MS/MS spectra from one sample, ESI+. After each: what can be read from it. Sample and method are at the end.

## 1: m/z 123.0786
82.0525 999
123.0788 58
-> Unassigned. tR 10.0 min.

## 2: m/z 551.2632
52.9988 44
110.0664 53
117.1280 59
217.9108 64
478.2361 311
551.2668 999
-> Unknown. tR 8.5 min.

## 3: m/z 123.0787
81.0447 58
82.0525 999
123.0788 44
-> No confident match or formula. tR 10.6 min.

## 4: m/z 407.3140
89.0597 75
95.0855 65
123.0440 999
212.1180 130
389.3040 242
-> C25H43O4+; most likely C25H42O4 as [M+H]+. No structure assigned. (p = 0.94). tR 8.1 min.
Annotated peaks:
- 95.0855 C7H11+
- 123.0440 C7H7O2+
- 389.3040 C25H41O3+ (loss of H2O)

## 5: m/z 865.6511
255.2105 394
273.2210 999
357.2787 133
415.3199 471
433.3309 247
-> The ion is C54H89O8+. (p = 0.91). tR 8.2 min.
Annotated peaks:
- 255.2105 C19H27+
- 273.2210 C19H29O+
- 357.2787 C24H37O2+
- 415.3199 C27H43O3+
- 433.3309 C27H45O4+

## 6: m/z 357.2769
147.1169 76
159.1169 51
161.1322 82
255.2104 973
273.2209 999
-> The ion is C24H37O2+. Class: Steroids and steroid derivatives. (p = 0.99). tR 8.2 min.
Annotated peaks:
- 147.1169 C11H15+
- 159.1169 C12H15+
- 161.1322 C12H17+
- 255.2104 C19H27+
- 273.2209 C19H29O+ (loss of C5H8O)

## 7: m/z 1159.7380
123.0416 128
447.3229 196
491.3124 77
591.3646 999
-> Unknown. tR 8.7 min.

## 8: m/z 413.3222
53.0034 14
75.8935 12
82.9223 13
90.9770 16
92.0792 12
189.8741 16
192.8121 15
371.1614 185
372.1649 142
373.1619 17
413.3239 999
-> No confident match or formula. tR 9.4 min.

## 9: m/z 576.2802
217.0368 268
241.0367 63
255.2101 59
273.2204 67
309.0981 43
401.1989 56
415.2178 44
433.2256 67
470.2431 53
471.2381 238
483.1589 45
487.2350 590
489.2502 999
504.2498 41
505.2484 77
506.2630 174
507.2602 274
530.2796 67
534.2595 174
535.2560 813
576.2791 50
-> No annotation. tR 8.2 min.

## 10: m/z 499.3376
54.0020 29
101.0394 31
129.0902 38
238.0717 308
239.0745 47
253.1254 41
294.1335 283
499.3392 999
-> No annotation. tR 8.6 min.

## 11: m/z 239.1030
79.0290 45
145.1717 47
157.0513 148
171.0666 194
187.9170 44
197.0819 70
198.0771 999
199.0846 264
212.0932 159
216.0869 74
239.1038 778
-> Best ion formula, uncertain: C12H11N6+. (p = 0.79). tR 10.8 min.
Annotated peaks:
- 79.0290 C4H3N2+
- 157.0513 C8H5N4+ (loss of C4H6N2)
- 171.0666 C9H7N4+ (loss of C3H4N2)
- 197.0819 C11H9N4+ (loss of CH2N2)
- 198.0771 C10H8N5+ (loss of C2H3N)
- 199.0846 C10H9N5+•
- 212.0932 C11H10N5+ (loss of HCN)
- 239.1038 C12H11N6+ precursor

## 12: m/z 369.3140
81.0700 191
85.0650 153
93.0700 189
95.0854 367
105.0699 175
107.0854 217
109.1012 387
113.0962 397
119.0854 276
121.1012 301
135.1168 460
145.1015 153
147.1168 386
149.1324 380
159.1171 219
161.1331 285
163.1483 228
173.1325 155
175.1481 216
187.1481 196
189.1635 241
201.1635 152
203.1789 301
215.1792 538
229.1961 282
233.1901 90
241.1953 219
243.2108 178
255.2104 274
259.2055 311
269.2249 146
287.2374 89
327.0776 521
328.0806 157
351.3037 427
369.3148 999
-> The ion is C26H41O+. Class: Steroids and steroid derivatives. (p = 1.00). tR 8.1 min.
Annotated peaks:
- 81.0700 C6H9+
- 85.0650 C5H9O+
- 93.0700 C7H9+
- 95.0854 C7H11+
- 105.0699 C8H9+
- 107.0854 C8H11+
- 109.1012 C8H13+
- 113.0962 C7H13O+
- 119.0854 C9H11+
- 121.1012 C9H13+
- 135.1168 C10H15+
- 145.1015 C11H13+
- 147.1168 C11H15+
- 149.1324 C11H17+
- 159.1171 C12H15+
- 161.1331 C12H17+
- 163.1483 C12H19+
- 173.1325 C13H17+
- 175.1481 C13H19+
- 187.1481 C14H19+
- 189.1635 C14H21+
- 201.1635 C15H21+
- 203.1789 C15H23+
- 215.1792 C16H23+
- 233.1901 C16H25O+
- 241.1953 C18H25+
- 243.2108 C18H27+
- 255.2104 C19H27+
- 259.2055 C18H27O+
- 287.2374 C20H31O+ (loss of C6H10)
- 351.3037 C26H39+ (loss of H2O)
- 369.3148 C26H41O+ precursor

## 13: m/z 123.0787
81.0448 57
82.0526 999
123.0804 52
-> Not annotated. tR 9.7 min.

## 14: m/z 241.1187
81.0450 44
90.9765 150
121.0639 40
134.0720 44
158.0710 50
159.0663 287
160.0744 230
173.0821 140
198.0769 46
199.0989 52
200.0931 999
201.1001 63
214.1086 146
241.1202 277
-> Best ion formula, uncertain: C12H13N6+. (p = 0.80). tR 9.6 min.
Annotated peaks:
- 81.0450 C4H5N2+
- 134.0720 C7H8N3+
- 158.0710 C9H8N3+ (loss of C3H5N3)
- 159.0663 C8H7N4+ (loss of C4H6N2)
- 160.0744 C8H8N4+•
- 173.0821 C9H9N4+ (loss of C3H4N2)
- 198.0769 C10H8N5+ (loss of C2H5N)
- 200.0931 C10H10N5+ (loss of C2H3N)
- 214.1086 C11H12N5+ (loss of HCN)
- 241.1202 C12H13N6+ precursor

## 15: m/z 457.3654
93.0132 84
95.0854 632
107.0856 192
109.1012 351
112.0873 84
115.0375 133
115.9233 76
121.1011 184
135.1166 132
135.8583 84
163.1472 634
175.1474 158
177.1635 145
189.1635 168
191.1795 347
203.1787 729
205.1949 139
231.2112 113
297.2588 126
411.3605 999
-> C30H49O3+; most likely C30H48O3 as [M+H]+. No structure assigned. Class: Prenol lipids. (p = 0.92). tR 8.5 min.
Annotated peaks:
- 95.0854 C7H11+
- 107.0856 C8H11+
- 109.1012 C8H13+
- 121.1011 C9H13+
- 135.1166 C10H15+
- 163.1472 C12H19+
- 175.1474 C13H19+
- 177.1635 C13H21+
- 189.1635 C14H21+
- 191.1795 C14H23+
- 203.1787 C15H23+
- 205.1949 C15H25+
- 231.2112 C17H27+
- 411.3605 C29H47O+ (loss of CH2O2)
Candidates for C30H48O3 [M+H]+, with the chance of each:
- Oleanolic acid, CC1(C)CCC2(C(=O)O)CCC3(C)C(=CCC4C5(C)CCC(O)C(C)(C)C5CCC43C)C2C1: 0.30
- Ursolic acid, CC1CCC2(C(=O)O)CCC3(C)C(=CCC4C5(C)CCC(O)C(C)(C)C5CCC43C)C2C1C: 0.15
- CC(C)=C1CCC2(C(=O)O)CCC3(C)C(CCC4C5(C)CCC(O)C(C)(C)C5CCC43C)C12: 0.08
- 28-oxoallobetulin, CC1(C)CCC23CCC4(C)C(CCC5C6(C)CCC(O)C(C)(C)C6CCC54C)C2C1OC3=O: 0.04
- Maprounic acid, CC1(C)CCC2(C(=O)O)CC=C3C(C)(CCC4C3(C)CCC3C(C)(C)C(O)CCC43C)C2C1: 0.03
- something else: 0.40

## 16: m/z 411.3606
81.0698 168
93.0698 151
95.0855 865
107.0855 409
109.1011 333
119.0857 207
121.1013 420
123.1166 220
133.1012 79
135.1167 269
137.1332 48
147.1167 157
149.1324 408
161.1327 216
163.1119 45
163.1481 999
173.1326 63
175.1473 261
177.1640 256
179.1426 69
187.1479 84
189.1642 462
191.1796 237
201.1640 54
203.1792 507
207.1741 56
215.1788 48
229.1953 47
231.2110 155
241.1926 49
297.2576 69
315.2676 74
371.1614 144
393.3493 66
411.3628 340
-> The ion is C29H47O+. Class: Prenol lipids. (p = 1.00) May be an in-source fragment of scan 15. tR 8.6 min.
Annotated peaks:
- 81.0698 C6H9+
- 93.0698 C7H9+
- 95.0855 C7H11+
- 107.0855 C8H11+
- 109.1011 C8H13+
- 119.0857 C9H11+
- 121.1013 C9H13+
- 123.1166 C9H15+
- 133.1012 C10H13+
- 135.1167 C10H15+
- 137.1332 C10H17+
- 147.1167 C11H15+
- 149.1324 C11H17+
- 161.1327 C12H17+
- 163.1119 C11H15O+
- 163.1481 C12H19+
- 173.1326 C13H17+
- 175.1473 C13H19+
- 177.1640 C13H21+
- 179.1426 C12H19O+
- 187.1479 C14H19+
- 189.1642 C14H21+
- 191.1796 C14H23+
- 201.1640 C15H21+
- 203.1792 C15H23+
- 207.1741 C14H23O+
- 215.1788 C16H23+
- 229.1953 C17H25+
- 231.2110 C17H27+
- 297.2576 C22H33+
- 315.2676 C22H35O+ (loss of C7H12)
- 411.3628 C29H47O+ precursor

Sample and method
Sample origin: Ovis aries
Acquired on: Q Exactive
Extract: 50% methanol
Material: feces
Method: LC-MS/MS, Q Exactive, DDA
Data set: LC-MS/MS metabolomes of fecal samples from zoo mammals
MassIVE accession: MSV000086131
